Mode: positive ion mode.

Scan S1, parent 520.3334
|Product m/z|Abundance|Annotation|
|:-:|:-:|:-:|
|89.0599|100|C4H9O2+ (piece *CCOCCO)|
|133.0861|69|C6H13O3+ (piece *CCOCCOCCO)|
|177.1124|20|C8H17O4+ (piece *CCOCCOCCOCCO)|
|503.3066|10|C22H47O12+ loss of NH3|
|87.0443|9|C4H7O2+|
|221.1388|4|C10H21O5+ (piece *CCOCCOCCOCCOCCO)|
|131.0705|3|C6H11O3+|
undecaethylene glycol, C22H46O12, [M+NH4]+, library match (level 2). SMILES OCCOCCOCCOCCOCCOCCOCCOCCOCCOCCOCCO. Class: Organooxygen compounds. Observed at 4.3 min.

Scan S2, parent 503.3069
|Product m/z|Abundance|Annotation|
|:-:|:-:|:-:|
|89.0599|100|C4H9O2+|
|133.0861|56|C6H13O3+|
|177.1129|13|C8H17O4+|
|87.0444|11|C4H7O2+|
|447.3478|5||
|468.1524|3||
|131.0707|3|C6H11O3+|
|109.0651|3||
C22H46O12, [M+H]+: undecaethylene glycol or an isomer (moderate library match). OCCOCCOCCOCCOCCOCCOCCOCCOCCOCCOCCO. (Organic oxygen compounds / Organooxygen compounds). Observed at 4.3 min.

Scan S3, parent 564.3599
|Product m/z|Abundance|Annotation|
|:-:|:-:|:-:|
|89.0599|100|C4H9O2+ (piece *CCOCCO)|
|133.0861|66|C6H13O3+ (piece *CCOCCOCCO)|
|177.1124|21|C8H17O4+ (piece *CCOCCOCCOCCO)|
|87.0442|11|C4H7O2+|
|547.3331|7|C24H51O13+ loss of NH3|
|131.0704|4|C6H11O3+|
|221.1385|4|C10H21O5+ (piece *CCOCCOCCOCCOCCO)|
[M+NH4]+ of dodecaethylene glycol (C24H50O13); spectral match. OCCOCCOCCOCCOCCOCCOCCOCCOCCOCCOCCOCCO. Class: Organic oxygen compounds / Organooxygen compounds. Observed at 4.4 min.

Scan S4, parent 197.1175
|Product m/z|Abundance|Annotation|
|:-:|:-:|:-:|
|179.1069|100|C11H15O2+ loss of H2O|
|197.1174|73|C11H17O3+ precursor|
|135.1170|53|C10H15+ loss of CH2O3|
|133.1014|39|C10H13+ loss of CH2O2 + H2O|
|107.0857|37|C8H11+ loss of C3H6O3|
|161.0964|33|C11H13O+ loss of 2 H2O|
|93.0700|11|C7H9+|
|105.0701|7|C8H9+ loss of C3H8O3|
|137.0600|6|C8H9O2+ loss of C3H8O|
|151.1120|6|C10H15O+ loss of CH2O2|
|137.0962|5|C9H13O+ loss of C2H4O2|
|119.0857|5|C9H11+ loss of C2H6O3|
|91.0543|5|C7H7+|
|121.0650|4|C8H9O+ loss of C3H8O2|
|109.1014|4|C8H13+ loss of C3H4O3|
|109.0650|4|C7H9O+ loss of C4H8O2|
|95.0492|4|C6H7O+|
Level 2: Loliolide | C11H16O3 | [M+H]+ | CC1(C)CC(O)CC2(C)OC(=O)C=C12. Class: Organoheterocyclic compounds > Benzofurans. Observed at 4.6 min.

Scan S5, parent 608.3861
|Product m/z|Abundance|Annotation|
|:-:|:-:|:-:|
|89.0599|100|C4H9O2+|
|133.0861|65|C6H13O3+|
|177.1124|18|C8H17O4+|
|87.0443|12|C4H7O2+|
|591.3600|5||
|131.0705|4||
|221.1387|3|C10H21O5+|
Tentative: HO-PEG13-OH (C26H54O14, [M+NH4]+), OCCOCCOCCOCCOCCOCCOCCOCCOCCOCCOCCOCCOCCO, or a close isomer. Observed at 4.6 min.

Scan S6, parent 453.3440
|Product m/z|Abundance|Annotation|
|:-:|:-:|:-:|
|453.3443|100|C24H45N4O4+ precursor|
|435.3337|34|C24H43N4O3+ loss of H2O|
|209.1652|26|C12H21N2O+|
|100.1122|25|C6H14N+|
|210.1492|24|C12H20NO2+|
|336.2285|9|C18H30N3O3+|
|226.1918|9|C12H24N3O+|
|182.1542|7|C11H20NO+|
|326.2805|5|C18H36N3O2+|
|139.0868|3|C7H11N2O+|
|128.0708|3|C6H10NO2+|
|228.1598|2|C12H22NO3+|
|83.0858|2|C6H11+|
|111.0443|2|C6H7O2+|
|417.3242|2||
|127.0867|2|C6H11N2O+|
|140.0708|1|C7H10NO2+|
|335.2448|1|C18H31N4O2+|
|308.2694|1||
|227.1759|1||
The ion is C24H45N4O4+. Class: Lactams. Observed at 4.7 min.

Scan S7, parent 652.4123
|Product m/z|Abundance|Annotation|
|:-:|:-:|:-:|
|89.0598|100|C4H9O2+|
|133.0861|64|C6H13O3+|
|177.1124|19|C8H17O4+|
|87.0442|15|C4H7O2+|
|131.0705|5|C6H11O3+|
|635.3858|4|C28H59O15+ loss of NH3|
|221.1388|3|C10H21O5+|
|175.0967|3|C8H15O4+|
Level 3: C28H58O15 | [M+NH4]+ | HO-PEG14-OH or isomer | OCCOCCOCCOCCOCCOCCOCCOCCOCCOCCOCCOCCOCCOCCO. Observed at 4.7 min.

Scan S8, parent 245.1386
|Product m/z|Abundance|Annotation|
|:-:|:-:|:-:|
|111.0442|100|C6H7O2+|
|245.1388|68|C12H21O5+ precursor|
|129.0547|60|C6H9O3+|
|101.0598|53|C5H9O2+|
|187.0967|35|C9H15O4+ loss of C3H6O|
|83.0494|21|C5H7O+|
|169.0862|20|C9H13O3+ loss of C3H8O2|
|147.0653|16|C6H11O4+ loss of C6H10O|
|95.0856|6|C7H11+|
|86.0966|5||
|227.1278|5|C12H19O4+ loss of H2O|
|141.0911|4|C8H13O2+|
|85.0286|4|C4H5O2+|
|123.0806|4|C8H11O+|
|181.0862|4||
|125.0963|3||
The ion is C12H21O5+. Observed at 4.8 min.

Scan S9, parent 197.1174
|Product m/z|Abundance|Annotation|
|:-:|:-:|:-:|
|179.1067|100|C11H15O2+ loss of H2O|
|197.1173|89|C11H17O3+ precursor|
|135.1169|53|C10H15+ loss of CH2O3|
|133.1012|37|C10H13+ loss of CH2O2 + H2O|
|107.0856|35|C8H11+ loss of C3H6O3|
|161.0962|30|C11H13O+ loss of 2 H2O|
|93.0699|10|C7H9+|
|105.0700|7|C8H9+ loss of C3H8O3|
|137.0598|5|C8H9O2+ loss of C3H8O|
|151.1119|5|C10H15O+ loss of CH2O2|
|137.0961|5|C9H13O+ loss of C2H4O2|
|119.0856|5|C9H11+ loss of C2H6O3|
|121.0648|5|C8H9O+ loss of C3H8O2|
|91.0542|4|C7H7+|
|109.1013|4|C8H13+ loss of C3H4O3|
|95.0492|4|C6H7O+|
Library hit: Loliolide; C11H16O3; [M+H]+; CC1(C)CC(O)CC2(C)OC(=O)C=C12. Class: Organoheterocyclic compounds / Benzofurans. Observed at 4.9 min.

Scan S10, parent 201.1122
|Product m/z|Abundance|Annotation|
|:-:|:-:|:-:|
|111.0441|100|C6H7O2+ loss of C4H10O2|
|129.0547|57|C6H9O3+ loss of C4H8O|
|115.0754|49|C6H11O2+ loss of C4H6O2|
|201.1122|43|C10H17O4+ precursor|
|83.0493|22|C5H7O+|
|143.0704|19|C7H11O3+ loss of C3H6O|
|97.0649|13|C6H9O+|
|161.0810|12|C7H13O4+ loss of C3H4|
|169.0861|5|C9H13O3+ loss of CH4O|
|141.0911|3||
|95.0856|3||
The ion is C10H17O4+. Observed at 5.0 min.

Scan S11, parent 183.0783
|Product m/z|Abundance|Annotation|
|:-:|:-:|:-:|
|98.9843|100|H4O4P+ loss of C6H12|
|127.0156|40|C2H8O4P+ loss of C4H8|
|155.0469|14|C4H12O4P+ loss of C2H4|
|123.0805|4||
C6H15O4P, seen as [M+H]+; assigned to Triethyl phosphate, CCOP(=O)(OCC)OCC. Class: Organic phosphoric acids and derivatives. Observed at 5.4 min.
Possible structures for C6H15O4P [M+H]+ (probability): Triethyl phosphate, CCOP(=O)(OCC)OCC: 98%; not listed: 2%

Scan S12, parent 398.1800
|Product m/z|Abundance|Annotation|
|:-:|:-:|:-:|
|363.1443|100|C19H23O7+ loss of H2O + NH3|
|381.1535|70||
|317.1387|58|C18H21O5+ loss of CH7NO3|
|345.1334|49|C19H21O6+ loss of 2 H2O + NH3|
|335.1492|44|C18H23O6+ loss of CH5NO2|
|363.1821|40||
|345.1707|38||
|299.1277|32|C18H19O4+ loss of CH9NO4|
|271.1331|30|C17H19O3+|
|303.1224|24|C17H19O5+ loss of C2H9NO3|
|317.1752|23||
|289.1437|23|C17H21O4+|
|257.1183|21|C16H17O3+|
|285.1119|21|C17H17O4+|
|229.1226|21|C15H17O2+|
|398.1819|20|C19H28NO8+ precursor|
|299.1640|20||
|275.1282|19|C16H19O4+|
|349.1292|19|C18H21O7+ loss of CH7NO|
|215.1072|18|C14H15O2+|
|321.1339|18|C17H21O6+ loss of C2H7NO2|
|243.1383|17|C16H19O2+|
|327.1597|17||
|331.1179|16|C18H19O6+ loss of CH9NO2|
|257.1533|15|C17H21O2+|
|157.1012|14|C12H13+|
|327.1225|14|C19H19O5+ loss of H9NO3|
|301.1437|14|C18H21O4+ loss of CH7NO4|
|119.0853|14|C9H11+|
|213.1277|13|C15H17O+|
|201.1285|13|C14H17O+|
|87.0442|13|C4H7O2+|
|171.1169|13|C13H15+|
|273.1486|13|C17H21O3+|
|243.1020|13||
|231.1380|13|C15H19O2+|
C19H28NO8+; most likely C19H24O8 as [M+NH4]+. No structure assigned. Observed at 5.5 min.

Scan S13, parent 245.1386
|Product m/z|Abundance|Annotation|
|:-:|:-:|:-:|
|83.0858|100|C6H11+|
|111.0807|81|C7H11O+|
|228.1024|77||
|245.1375|62|C12H21O5+ precursor|
|157.0865|51|C8H13O3+ loss of C4H8O2|
|175.0974|48|C8H15O4+ loss of C4H6O|
|189.1127|43|C9H17O4+ loss of C3H4O|
|111.0443|39|C6H7O2+|
|139.0758|35|C8H11O2+|
|93.0702|29|C7H9+|
|95.0856|26|C7H11+|
|107.0855|26|C8H11+|
|185.1320|25||
|121.1013|22|C9H13+|
|129.0547|22|C6H9O3+|
|157.1015|21||
|200.1073|20||
|199.1115|19||
|158.0603|19||
|171.1172|18||
|143.0862|18|C11H11+|
|199.1486|18||
|97.0647|17|C6H9O+|
|101.0599|17|C5H9O2+|
|149.0967|17|C10H13O+ loss of C2H8O4|
|185.0967|17||
|79.0546|17|C6H7+|
|121.0652|16|C8H9O+|
|83.0495|15|C5H7O+|
|131.0859|14|C10H11+|
|91.0544|13|C7H7+|
|81.0701|13|C6H9+|
|95.0492|13|C6H7O+|
|135.0808|12|C9H11O+|
|227.1076|12||
|187.0966|12|C9H15O4+ loss of C3H6O|
The ion is C12H21O5+. Possibly formed in the source. Observed at 5.6 min.

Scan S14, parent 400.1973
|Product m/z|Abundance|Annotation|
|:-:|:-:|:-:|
|365.1599|100|C19H25O7+ loss of H2O + NH3|
|319.1541|61|C18H23O5+ loss of CH7NO3|
|347.1491|57|C19H23O6+ loss of 2 H2O + NH3|
|383.1723|44||
|127.0755|43|C7H11O2+|
|301.1437|38|C18H21O4+ loss of CH9NO4|
|337.1648|38|C18H25O6+ loss of CH5NO2|
|287.1282|34|C17H19O4+|
|89.0598|31|C4H9O2+|
|305.1380|31|C17H21O5+ loss of C2H9NO3|
|273.1487|30|C17H21O3+|
|259.1331|30|C16H19O3+|
|351.1446|28|C18H23O7+ loss of CH7NO|
|333.1337|27|C18H21O6+ loss of CH9NO2|
|365.1223|24||
|329.1382|22|C19H21O5+ loss of H9NO3|
|337.1281|21|C17H21O7+ loss of C2H9NO|
|291.1230|21|C16H19O5+|
|245.1172|19||
|241.1229|19|C16H17O2+|
|291.1590|19|C17H23O4+|
|347.1864|19||
|115.0755|18|C6H11O2+|
|315.1226|17|C18H19O5+ loss of CH11NO3|
|199.1122|16|C14H15O+|
|173.0961|16|C12H13O+|
|273.1125|16|C16H17O4+|
|319.1174|16|C17H19O6+ loss of C2H11NO2|
|231.1378|15|C15H19O2+|
|203.1070|15|C13H15O2+|
|133.0860|15|C6H13O3+|
|323.1490|15|C17H23O6+ loss of C2H7NO2|
|171.1166|15|C13H15+|
|187.1122|15|C13H15O+|
|99.0442|15|C5H7O2+|
|227.1073|14||
C19H30NO8+; most likely C19H26O8 as [M+NH4]+. No structure assigned. Observed at 5.7 min.

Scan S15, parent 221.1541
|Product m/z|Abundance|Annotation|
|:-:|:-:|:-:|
|193.1589|100|C13H21O+ loss of CO|
|221.1537|40|C14H21O2+ precursor|
|89.0599|18||
|119.0857|13|C9H11+|
|81.0337|13|C5H5O+|
|105.0700|11|C8H9+|
|137.0961|11|C9H13O+ loss of C5H8O|
|161.1326|11|C12H17+ loss of C2H4O2|
|123.0806|11|C8H11O+ loss of C6H10O|
|133.1013|10|C10H13+ loss of C4H8O2|
|175.1484|10|C13H19+ loss of CH2O2|
|79.0545|9|C6H7+|
|161.0962|8|C11H13O+ loss of C3H8O|
|95.0857|8|C7H11+|
|147.0806|7|C10H11O+ loss of C4H10O|
|81.0701|6|C6H9+|
|91.0542|6|C7H7+|
|175.1122|6|C12H15O+ loss of C2H6O|
|203.1431|6|C14H19O+ loss of H2O|
|93.0700|5|C7H9+|
|109.1013|5|C8H13+|
|147.1168|5|C11H15+ loss of C3H6O2|
|107.0857|5|C8H11+|
|99.0806|5|C6H11O+|
|133.0650|4|C9H9O+ loss of C5H12O|
|151.0758|4||
|203.0704|4||
|177.1274|4||
|161.0601|4||
|95.0493|3||
|203.1064|3||
|175.0757|3||
|159.1168|3||
|121.1012|3||
|131.0857|3||
|143.0856|3||
The ion is C14H21O2+. Observed at 6.0 min.

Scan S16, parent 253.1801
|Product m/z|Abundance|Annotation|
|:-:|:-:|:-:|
|221.1539|100|C14H21O2+ loss of CH4O|
|235.1331|60||
|207.1382|50|C13H19O2+ loss of C2H6O|
|177.1275|39|C12H17O+ loss of C3H8O2|
|193.1589|36|C13H21O+ loss of C2H4O2|
|217.1228|31||
|119.0857|28|C9H11+|
|193.0861|27||
|123.0806|27|C8H11O+|
|179.0704|27||
|189.1277|26|C13H17O+ loss of C2H8O2|
|133.1014|25|C10H13+|
|105.0700|24|C8H9+|
|107.0856|24|C8H11+|
|193.1226|22|C12H17O2+ loss of C3H8O|
|151.0755|21|C9H11O2+|
|97.0650|20|C6H9O+|
|175.1120|20|C12H15O+ loss of C3H10O2|
|125.0963|19|C8H13O+|
|99.0806|19|C6H11O+|
|147.1169|19|C11H15+|
|93.0701|19|C7H9+|
|95.0856|17|C7H11+|
|147.0806|17||
|253.1801|17|C15H25O3+ precursor|
|137.0963|17|C9H13O+|
|161.0962|17||
|111.0806|16|C7H11O+|
|179.1430|15|C12H19O+ loss of C3H6O2|
|135.0804|14|C9H11O+|
|109.0648|14|C7H9O+|
|151.1123|14|C10H15O+|
|91.0543|13|C7H7+|
|81.0701|13|C6H9+|
|85.0651|12|C5H9O+|
|175.0760|12||
The ion is C15H25O3+. Observed at 6.0 min.

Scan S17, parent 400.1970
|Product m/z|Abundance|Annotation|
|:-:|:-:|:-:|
|365.1593|100|C19H25O7+ loss of H2O + NH3|
|319.1539|57|C18H23O5+ loss of CH7NO3|
|347.1487|53|C19H23O6+ loss of 2 H2O + NH3|
|351.1439|47|C18H23O7+ loss of CH7NO|
|383.1698|45|C19H27O8+ loss of NH3|
|305.1378|45|C17H21O5+ loss of C2H9NO3|
|337.1644|42|C18H25O6+ loss of CH5NO2|
|333.1332|36|C18H21O6+ loss of CH9NO2|
|287.1279|35|C17H19O4+|
|347.1861|35||
|259.1338|30|C16H19O3+|
|101.0599|29|C5H9O2+|
|245.1172|25||
|319.1903|25||
|323.1487|24|C17H23O6+ loss of C2H7NO2|
|277.1434|23|C16H21O4+|
|329.1748|23||
|301.1434|23|C18H21O4+ loss of CH9NO4|
|315.1226|23|C18H19O5+ loss of CH11NO3|
|217.1223|21|C14H17O2+|
|115.0755|21|C6H11O2+|
|161.0963|21|C11H13O+|
|365.1973|21||
|273.1487|21|C17H21O3+|
|291.1233|20|C16H19O5+|
|241.1225|20|C16H17O2+|
|273.1138|20||
|301.1793|20||
|291.1591|19|C17H23O4+|
|231.1372|18||
|133.1014|18|C10H13+|
|97.0650|18|C6H9O+|
|227.1077|18||
|171.1170|18|C13H15+|
|199.1122|18|C14H15O+|
|203.1076|17|C13H15O2+|
C19H30NO8+; most likely C19H26O8 as [M+NH4]+. No structure assigned. Observed at 6.3 min.

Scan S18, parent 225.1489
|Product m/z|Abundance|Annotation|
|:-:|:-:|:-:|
|165.1277|100|C11H17O+ loss of C2H4O2|
|109.0650|73|C7H9O+|
|165.0913|34|C10H13O2+ loss of C3H8O|
|151.0756|26|C9H11O2+ loss of C4H10O|
|207.1382|23|C13H19O2+ loss of H2O|
|225.1470|22|C13H21O3+ precursor|
|147.0806|19|C10H11O+ loss of C3H10O2|
|149.0963|15|C10H13O+ loss of C3H8O2|
|119.0857|15|C9H11+|
|151.1120|14|C10H15O+ loss of C3H6O2|
|123.0806|14|C8H11O+|
|193.0861|13||
|97.0650|13|C6H9O+|
|147.1170|13|C11H15+ loss of C2H6O3|
|95.0492|12|C6H7O+|
|105.0701|12|C8H9+|
|107.0857|12|C8H11+|
|95.0856|11|C7H11+|
|137.0961|11|C9H13O+ loss of C4H8O2|
|93.0700|10|C7H9+|
|125.0599|10|C7H9O2+|
|133.1014|10|C10H13+ loss of C3H8O3|
|111.0805|10|C7H11O+|
|81.0701|9|C6H9+|
|121.1013|9|C9H13+|
|109.1014|9|C8H13+|
|207.1019|9||
|179.1066|8|C11H15O2+ loss of C2H6O|
|189.1276|8|C13H17O+ loss of 2 H2O|
|91.0544|8|C7H7+|
|99.0441|7|C5H7O2+|
|163.1122|6|C11H15O+ loss of C2H6O2|
|123.1169|6|C9H15+|
|137.0599|6|C8H9O2+ loss of C5H12O|
|81.0338|6|C5H5O+|
|161.1327|6|C12H17+ loss of CH2O2 + H2O|
C13H21O3+; most likely C13H20O3 as [M+H]+. No structure assigned. Observed at 6.4 min.

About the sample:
Source given for the study: environmental samples
Mass spectrometer: Q Exactive
Preparation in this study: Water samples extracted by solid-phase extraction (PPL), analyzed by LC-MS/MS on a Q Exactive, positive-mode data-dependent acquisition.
Setting: coral reef, Moorea
Material: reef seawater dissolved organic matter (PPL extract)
Extract: solid-phase extraction (PPL)
Dataset: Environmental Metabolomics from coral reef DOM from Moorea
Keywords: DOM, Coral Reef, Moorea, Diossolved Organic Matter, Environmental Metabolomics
